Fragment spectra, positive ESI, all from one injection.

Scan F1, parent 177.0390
strong (>30%): 57.033 [C3H5O+] 85.029 [C4H5O2+ (loss of C2H4O4)] 95.012 [C5H3O2+ (loss of CH6O4)]
medium (5-30%): 55.017 [C3H3O+] 67.017 [C4H3O+] 69.033 [C4H5O+] 83.013 [C4H3O2+ (loss of C2H6O4)] 86.032 96.016 97.027 [C5H5O2+ (loss of CH4O4)] 111.007 [C5H3O3+ (loss of CH6O3)] 113.023 [C5H5O3+ (loss of CH2O2 + H2O)] 129.019 [C5H5O4+ (loss of CH4O2)] 141.018 [C6H5O4+ (loss of 2 H2O)]
weak (<5%): 71.012 72.045 73.025 84.989 89.020 95.975 103.005 114.026 115.005 115.038 123.004 130.024
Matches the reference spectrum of Ascorbic acid. Formula C6H8O6, ion [M+H]+, structure C1(O)=C(O)C(C(O)CO)OC1=O. Ambiguous: OCC(O)c1oc(O)c(O)c1O fits too. Class: Organoheterocyclic compounds > Dihydrofurans. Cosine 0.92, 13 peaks. RT = 97 s

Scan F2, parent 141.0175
strong (>30%): 85.027 [C4H5O2+ (loss of C2O2)] 95.012 [C5H3O2+ (loss of CH2O2)]
medium (5-30%): 57.033 [C3H5O+ (loss of C3O3)] 58.995 59.073 60.081 69.033 [C4H5O+ (loss of C2O3)] 84.081 97.029 [C5H5O2+ (loss of CO2)] 98.961 104.007 129.079
weak (<5%): 56.048 58.063 62.983 67.023 85.119 94.046 98.062 98.095 101.949 113.021 113.967 115.039 123.054
The ion is C6H5O4+. May be an in-source fragment. Confidence 0.99. RT = 97 s

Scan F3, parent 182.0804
strong (>30%): 119.049 [C8H7O+ (loss of CH5NO2)] 123.043 [C7H7O2+ (loss of C2H5NO)] 136.076 [C8H10NO+ (loss of CH2O2)]
medium (5-30%): 86.097 91.054 [C7H7+ (loss of C2H5NO3)] 95.049 [C6H7O+ (loss of C3H5NO2)] 120.051 137.079 147.044 [C9H7O2+ (loss of H2O + NH3)] 165.054 [C9H9O3+ (loss of NH3)]
weak (<5%): 58.063 77.038 81.033 93.067 118.061 121.066 124.046 125.000 148.047 166.060 167.056 182.079 [precursor]
Putatively Tyrosine (C9H11NO3, [M+H]+): NC(Cc1ccc(O)cc1)C(=O)O Isomers are not excluded. Class: Carboxylic acids and derivatives. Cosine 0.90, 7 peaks. RT = 100 s

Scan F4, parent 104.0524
strong (>30%): 56.049 [C3H6N+ (loss of CH4S)] 61.010 [C2H5S+ (loss of C2H5N)]
medium (5-30%): 56.966 57.053 58.995 [C2H3S+ (loss of C2H7N)] 59.071 60.082 [C3H10N+ (loss of CS)] 63.005 77.038 78.032 79.052
weak (<5%): 58.063 87.025
The ion is C4H10NS+. May be an in-source fragment. Confidence 0.97. RT = 102 s

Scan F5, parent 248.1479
strong (>30%): 85.028 [C4H5O2+]
medium (5-30%): 57.033 [C3H5O+] 60.080 [C3H10N+] 87.044 [C4H7O2+] 103.037 145.055 189.077 248.147 [precursor]
weak (<5%): 61.083 78.011 86.029 100.018 104.044 105.054 120.015 130.052 136.929 142.033 144.099 150.056 153.041 159.045 169.065 172.992 189.018 191.078 206.981 213.133
acylcarnitine; CAR 4:0;O; C11H21NO5; [M+H]+. The places of the oxygens and of any double bond are not determined. RT = 102 s

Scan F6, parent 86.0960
strong (>30%): 57.057 69.070 [C5H9+ (loss of NH3)] 86.096 [precursor]
medium (5-30%): 53.038 58.065 [C3H8N+ (loss of C2H4)] 70.070 71.074
weak (<5%): 56.049 [C3H6N+ (loss of C2H6)] 56.057 60.082 60.986 68.991
The ion is C5H12N+. Confidence 1.00. RT = 102 s

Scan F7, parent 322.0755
strong (>30%): 84.044 [C4H6NO+] 97.028 [C5H5O2+] 194.044 [C9H8NO4+] 212.055 [C9H10NO5+] 240.049 [C10H10NO6+ (loss of CH6O4)]
medium (5-30%): 56.048 [C3H6N+] 85.029 [C4H5O2+] 85.046 102.055 [C4H8NO2+] 112.051 130.050 [C5H8NO3+] 156.029 [C6H6NO4+] 166.051 [C8H8NO3+] 174.040 [C6H8NO5+] 195.044 213.058 222.039 [C10H8NO5+] 241.054 258.059 [C10H12NO7+ (loss of CH2O2 + H2O)] 276.068
weak (<5%): 131.050 138.014 176.035 180.027 184.059 259.063 268.048 286.060
Ion C11H16NO10+, likely [M+H]+ of C11H15NO10; structure open. Class: Carboxylic acids and derivatives. Confidence 0.96. RT = 109 s.
Chance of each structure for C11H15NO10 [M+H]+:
- O=C(O)CCC(NC(=O)CC(O)(CC(=O)O)C(=O)O)C(=O)O 0.09
- O=C(O)CCC(NC(=O)C(O)(CC(=O)O)CC(=O)O)C(=O)O 0.09
- NC(CCC(=O)O)C(=O)OC(CC(=O)O)(CC(=O)O)C(=O)O 0.07
- not listed 0.75

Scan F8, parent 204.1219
strong (>30%): 85.028 [C4H5O2+]
medium (5-30%): 60.045 [C2H6NO+] 60.081 [C3H10N+] 64.066 118.085 [C5H12NO2+ (loss of C4H6O2)] 145.048 204.125 [precursor]
weak (<5%): 59.074 62.056 71.057 79.988 80.948 86.029 100.022 102.052 104.095 115.957 116.955 126.048 142.995 144.102 [C7H14NO2+ (loss of C2H4O2)] 145.012 157.008 159.102 160.913 168.984 170.042 189.032
The ion is C9H18NO4+. Class: Carboxylic acids and derivatives. Confidence 1.00. RT = 132 s

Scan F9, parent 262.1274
strong (>30%): 85.028 [C4H5O2+] 145.048 [C6H9O4+]
medium (5-30%): 59.048 [C3H7O+] 60.080 [C3H10N+] 86.096 [C5H12N+] 132.100 137.045 [C4H9O5+] 144.102 [C7H14NO2+] 173.004 185.078 187.069 198.983 210.967
weak (<5%): 100.072 101.950 112.009 133.105 136.928 146.055 150.054 161.005 165.112 173.917 174.995 204.112 221.991 237.984 262.131 [precursor]
Level 3: CAR 4:1;O2 | C11H19NO6 | [M+H]+. The places of the oxygens and of any double bond are not determined. RT = 139 s

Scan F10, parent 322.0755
strong (>30%): 84.045 [C4H6NO+] 97.028 [C5H5O2+] 130.051 [C5H8NO3+] 194.044 [C9H8NO4+] 212.055 [C9H10NO5+]
medium (5-30%): 56.048 85.026 86.097 [C5H12N+] 98.029 102.055 [C4H8NO2+] 112.050 129.017 [C5H5O4+] 132.103 138.019 [C6H4NO3+] 156.030 [C6H6NO4+] 166.047 174.042 176.025 192.049 [C6H10NO6+] 195.048 213.057 222.040 [C10H8NO5+] 240.048 [C10H10NO6+ (loss of CH6O4)] 258.057 304.981
weak (<5%): 87.099 136.061 [C4H10NO4+] 147.023
Ion C11H16NO10+, likely [M+H]+ of C11H15NO10; structure open. Class: Carboxylic acids and derivatives. Confidence 0.94. RT = 147 s.
Chance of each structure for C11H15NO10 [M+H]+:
- O=C(O)CCC(NC(=O)CC(O)(CC(=O)O)C(=O)O)C(=O)O 0.12
- O=C(O)CCC(NC(=O)C(O)(CC(=O)O)CC(=O)O)C(=O)O 0.09
- NC(CCC(=O)O)C(=O)OC(CC(=O)O)(CC(=O)O)C(=O)O 0.07
- not listed 0.72

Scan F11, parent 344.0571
strong (>30%): 152.030 170.042 [C5H9NNaO4+] 215.014 [C6H8NaO7+] 344.055 [precursor]
medium (5-30%): 124.036 [C4H7NNaO2+] 136.063 169.008 171.046 197.004 [C6H6NaO6+] 220.027 284.028
weak (<5%): 96.027 101.953 118.086 153.040 160.077 173.963 216.019 216.049 222.053 224.087 236.016 [C8H7NNaO6+] 240.048 240.103 257.972 265.886 303.895 326.043
Ion C11H15NNaO10+, likely [M+Na]+ of C11H15NO10; structure open. Class: Carboxylic acids and derivatives. Confidence 0.94. RT = 183 s.
Chance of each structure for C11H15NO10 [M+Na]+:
- O=C(O)CCC(NC(=O)CC(O)(CC(=O)O)C(=O)O)C(=O)O 0.16
- O=C(O)CCC(NC(=O)C(O)(CC(=O)O)CC(=O)O)C(=O)O 0.05
- NC(CCC(=O)OC(CC(=O)O)(CC(=O)O)C(=O)O)C(=O)O 0.05
- NC(CCC(=O)O)C(=O)OC(CC(=O)O)(CC(=O)O)C(=O)O 0.04
- not listed 0.70

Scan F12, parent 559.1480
strong (>30%): 136.062 [C5H6N5+] 348.072
medium (5-30%): 137.060 [C8H9O2+] 159.027 291.070 428.034
weak (<5%): 92.021 97.029 126.056 218.982 232.082 236.027 250.093 292.076 293.070 330.054 349.070 350.072 367.016 416.144
The ion is C20H24N8NaO10+. Confidence 0.95. RT = 205 s.
Chance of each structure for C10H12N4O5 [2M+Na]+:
- Inosine, O=c1nc[nH]c2c1ncn2C1OC(CO)C(O)C1O 0.30
- 2-(hydroxymethyl)-5-(2-hydroxypurin-9-yl)oxolane-3,4-diol, O=c1nc2c(c[nH]1)ncn2C1OC(CO)C(O)C1O 0.04
- 2-(6-hydroxypurin-9-yl)oxane-3,4,5-triol, Oc1ncnc2c1ncn2C1OCC(O)C(O)C1O 0.03
- not listed 0.63

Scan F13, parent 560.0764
strong (>30%): 136.062 348.069
medium (5-30%): 97.028 [C5H5O2+] 137.063 428.034
weak (<5%): 123.058 136.021 232.083 233.081 250.090 311.044 349.067 350.076 351.070 429.037 524.038
Adenosine 5'-diphosphoribose, Nc1ncnc2c1ncn2C1OC(COP(=O)(O)OP(=O)(O)OCC(O)C(O)C(O)C=O)C(O)C1O or a close isomer (C15H23N5O14P2, [M+H]+). Class: Purine nucleotides. Confidence 0.99. RT = 210 s.
Chance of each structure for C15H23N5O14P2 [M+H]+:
- Adenosine 5'-diphosphoribose, Nc1ncnc2c1ncn2C1OC(COP(=O)(O)OP(=O)(O)OCC2OC(O)C(O)C2O)C(O)C1O 0.13
- not listed 0.87

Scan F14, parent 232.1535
strong (>30%): 85.028 [C4H5O2+]
medium (5-30%): 60.081 [C3H10N+] 86.031 173.081 [C8H13O4+ (loss of C3H9N)] 232.154 [precursor]
weak (<5%): 57.034 71.049 [C4H7O+] 87.032 131.013 144.101 [C7H14NO2+ (loss of C4H8O2)] 174.085
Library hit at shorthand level: CAR 4:0 | C11H21NO4 | [M+H]+. Compound class: acylcarnitine. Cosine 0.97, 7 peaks. RT = 233 s

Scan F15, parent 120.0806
strong (>30%): 103.054 [C8H7+ (loss of NH3)] 120.081 [precursor]
medium (5-30%): 77.038 [C6H5+ (loss of C2H5N)] 93.069 [C7H9+ (loss of HCN)] 104.057
weak (<5%): 76.021 81.070 81.937 91.054 92.056 94.072 102.044 106.067 107.072 118.067
The ion is C8H10N+. Confidence 1.00. RT = 233 s

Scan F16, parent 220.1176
strong (>30%): 90.055 [C3H8NO2+]
medium (5-30%): 57.068 59.050 [C3H7O+] 72.044 [C3H6NO+] 73.028 [C3H5O2+] 85.064 [C5H9O+] 98.024 [C4H4NO2+] 100.040 [C4H6NO2+] 113.059 [C6H9O2+] 116.035 124.075 [C7H10NO+ (loss of C2H8O4)] 142.085 [C7H12NO2+ (loss of C2H6O3)] 184.096 [C9H14NO3+ (loss of 2 H2O)] 202.107 [C9H16NO4+ (loss of H2O)] 220.119 [precursor]
weak (<5%): 69.070 [C5H9+] 83.050 [C5H7O+] 95.049 [C6H7O+] 96.078 103.076 [C5H11O2+] 130.086 [C6H12NO2+ (loss of C3H6O3)] 148.072 152.108 155.953 166.088 185.100 203.109 204.131
[M+H]+ of pantothenic acid (C9H17NO5); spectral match. OC(=O)CCNC(=O)C(O)C(C)(C)CO. Compound class: Organooxygen compounds. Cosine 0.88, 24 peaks. RT = 278 s

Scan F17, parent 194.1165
strong (>30%): 58.064 135.043 [C8H7O2+ (loss of C3H9N)] 194.117 [precursor]
medium (5-30%): 72.081 [C4H10N+] 73.025 78.017 83.014 [C4H3O2+] 88.003 89.060 93.069 [C7H9+] 107.050 [C7H7O+ (loss of C4H9NO)] 109.106 110.960 111.007 125.075 133.092 136.045 136.920 148.022 148.111 [C10H14N+ (loss of CH2O2)] 148.902 152.109 177.066
weak (<5%): 59.070 74.932 94.957 162.093 166.082
The ion is C11H16NO2+. Confidence 1.00. RT = 294 s

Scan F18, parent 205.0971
strong (>30%): 146.060 [C9H8NO+ (loss of C2H5NO)] 188.070 [C11H10NO2+ (loss of NH3)]
medium (5-30%): 118.065 [C8H8N+ (loss of C3H5NO2)] 132.080 [C9H10N+ (loss of C2H3NO2)] 144.080 [C10H10N+ (loss of CH3NO2)] 147.062 159.092 [C10H11N2+ (loss of CH2O2)] 170.060 [C11H8NO+ (loss of H2O + NH3)] 189.074
weak (<5%): 104.055 119.069 120.076 130.065 [C9H8N+ (loss of C2H5NO2)] 133.081 142.065 [C10H8N+ (loss of CH5NO2)] 143.071 144.043 [C9H6NO+ (loss of C2H7NO)] 145.085 148.065 171.060 190.068 190.080
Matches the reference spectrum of Tryptophan. Formula C11H12N2O2, ion [M+H]+, structure NC(Cc1c[nH]c2ccccc12)C(=O)O. Could also be O=C(O)CNCc1c[nH]c2ccccc12. (Indoles and derivatives). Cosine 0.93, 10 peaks. RT = 307 s

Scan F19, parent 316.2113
strong (>30%): 102.091 [C5H12NO+]
medium (5-30%): 62.059 [C2H8NO+] 103.095 123.116 [C9H15+] 316.211 [precursor]
weak (<5%): 81.070 115.037 124.121 128.107 133.049 184.169
Ion C16H30NO5+, likely [M+H]+ of C16H29NO5; structure open. Class: Fatty Acyls. Confidence 0.91. RT = 335 s.
Chance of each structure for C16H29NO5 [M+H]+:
- COC(=O)CCC(=O)OCCN1C(C)(C)CC(O)CC1(C)C 0.11
- CC1(C)CC(OC(=O)CCCC(=O)O)CC(C)(C)N1CCO (in silico) 0.03
- COC(=O)CCC(=O)OC1CC(C)(C)N(CCO)C(C)(C)C1 (in silico) 0.03
- not listed 0.83

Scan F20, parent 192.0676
strong (>30%): 56.049 [C3H6N+] 61.010 [C2H5S+] 98.060 [C5H8NO+ (loss of C2H6O2S)] 104.052 [C4H10NS+ (loss of C3H4O3)] 133.031 [C5H9O2S+ (loss of C2H5NO)] 135.043 144.066 [C6H10NO3+ (loss of CH4S)]
medium (5-30%): 58.065 74.025 74.059 89.020 89.060 98.974 101.950 102.054 [C4H8NO2+ (loss of C3H6OS)] 106.062 107.967 120.078 134.097 145.064 150.057 [C5H12NO2S+ (loss of C2H2O)] 180.027
weak (<5%): 57.032 60.076 84.960 123.965 126.040 192.066
Level 3: C7H13NO3S | [M+H]+ | N-acetyl-dl-methionine or isomer | CSCCC(NC(C)=O)C(=O)O The isomer CCCC(=O)NC(CS)C(=O)O fits about as well. (Organic acids and derivatives / Carboxylic acids and derivatives). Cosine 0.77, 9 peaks. RT = 336 s

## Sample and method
Species named by the depositors: Homo sapiens
Acquired on: 6545 Q-TOF LC/MS
Study: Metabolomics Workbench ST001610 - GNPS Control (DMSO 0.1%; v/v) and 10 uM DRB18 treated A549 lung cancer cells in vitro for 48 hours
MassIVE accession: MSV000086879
